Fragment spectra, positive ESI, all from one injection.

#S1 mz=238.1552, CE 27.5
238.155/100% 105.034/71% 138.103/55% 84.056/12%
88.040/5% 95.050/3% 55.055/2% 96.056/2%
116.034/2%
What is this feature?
C12H20N3O2+; most likely C12H19N3O2 as [M+H]+. No structure assigned.
Fragment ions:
- m/z 238.155 C12H20N3O2+ precursor
- m/z 138.103 C7H12N3+ (C5H8O2 lost)
- m/z 105.034 C7H5O+ (C5H15N3O lost)
- m/z 95.050 C6H7O+ (C6H13N3O lost)
- m/z 88.040 C3H6NO2+ (C9H14N2 lost)
- m/z 84.056 C3H6N3+ (C9H14O2 lost)

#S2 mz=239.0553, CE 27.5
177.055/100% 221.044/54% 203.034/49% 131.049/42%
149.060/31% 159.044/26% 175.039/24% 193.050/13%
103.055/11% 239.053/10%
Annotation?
C11H11O6+; most likely C11H10O6 as [M+H]+. No structure assigned.
Fragment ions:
- m/z 239.053 C11H11O6+ precursor
- m/z 221.044 C11H9O5+ (H2O lost)
- m/z 203.034 C11H7O4+ (2 H2O lost)
- m/z 193.050 C10H9O4+ (CH2O2 lost)
- m/z 177.055 C10H9O3+ (CH2O3 lost)
- m/z 175.039 C10H7O3+ (CH2O2 + H2O lost)
- m/z 159.044 C10H7O2+ (CH4O4 lost)
- m/z 149.060 C9H9O2+ (C2H2O4 lost)
- m/z 131.049 C9H7O+ (C2H4O5 lost)
- m/z 103.055 C8H7+ (C3H4O6 lost)

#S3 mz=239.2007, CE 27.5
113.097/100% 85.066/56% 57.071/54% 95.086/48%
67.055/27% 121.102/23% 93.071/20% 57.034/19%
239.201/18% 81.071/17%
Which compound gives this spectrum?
The ion is C15H27O2+.
Fragment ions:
- m/z 239.201 C15H27O2+ precursor
- m/z 121.102 C9H13+ (C6H14O2 lost)
- m/z 113.097 C7H13O+ (C8H14O lost)
- m/z 95.086 C7H11+ (C8H16O2 lost)
- m/z 93.071 C7H9+ (C8H18O2 lost)
- m/z 85.066 C5H9O+ (C10H18O lost)
- m/z 81.071 C6H9+ (C9H18O2 lost)
- m/z 67.055 C5H7+ (C10H20O2 lost)
- m/z 57.071 C4H9+ (C11H18O2 lost)
- m/z 57.034 C3H5O+ (C12H22O lost)

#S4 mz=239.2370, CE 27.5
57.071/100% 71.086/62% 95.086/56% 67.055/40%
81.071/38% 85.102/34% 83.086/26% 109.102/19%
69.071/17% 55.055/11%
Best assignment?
The ion is C16H31O+. Class: Fatty Acyls.
Fragment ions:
- m/z 109.102 C8H13+ (C8H18O lost)
- m/z 95.086 C7H11+ (C9H20O lost)
- m/z 85.102 C6H13+ (C10H18O lost)
- m/z 83.086 C6H11+ (C10H20O lost)
- m/z 81.071 C6H9+ (C10H22O lost)
- m/z 71.086 C5H11+ (C11H20O lost)
- m/z 69.071 C5H9+ (C11H22O lost)
- m/z 67.055 C5H7+ (C11H24O lost)
- m/z 57.071 C4H9+ (C12H22O lost)
- m/z 55.055 C4H7+ (C12H24O lost)

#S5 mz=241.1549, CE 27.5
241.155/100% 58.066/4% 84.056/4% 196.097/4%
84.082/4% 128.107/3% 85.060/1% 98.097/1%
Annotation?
The ion is C12H21N2O3+. Class: Carboxylic acids and derivatives.
Fragment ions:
- m/z 241.155 C12H21N2O3+ precursor
- m/z 196.097 C10H14NO3+ (C2H7N lost)
- m/z 128.107 C7H14NO+ (C5H7NO2 lost)
- m/z 98.097 C6H12N+ (C6H9NO3 lost)
- m/z 84.082 C5H10N+ (C7H11NO3 lost)
- m/z 58.066 C3H8N+ (C9H13NO3 lost)
Candidates, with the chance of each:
- N,N-dimethyl-prolyl-proline, C[N+]1(C)CCCC1C(=O)N1CCCC1C(=O)O as [M]+, p=0.30
- CN(C)CCC=CC(=O)N1CCCC1C(=O)O as [M+H]+ (in silico), p=0.03
- other, p=0.67

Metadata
Organism listed for the study: Selaginella moellendorffii
MS platform: Q Exactive
Title: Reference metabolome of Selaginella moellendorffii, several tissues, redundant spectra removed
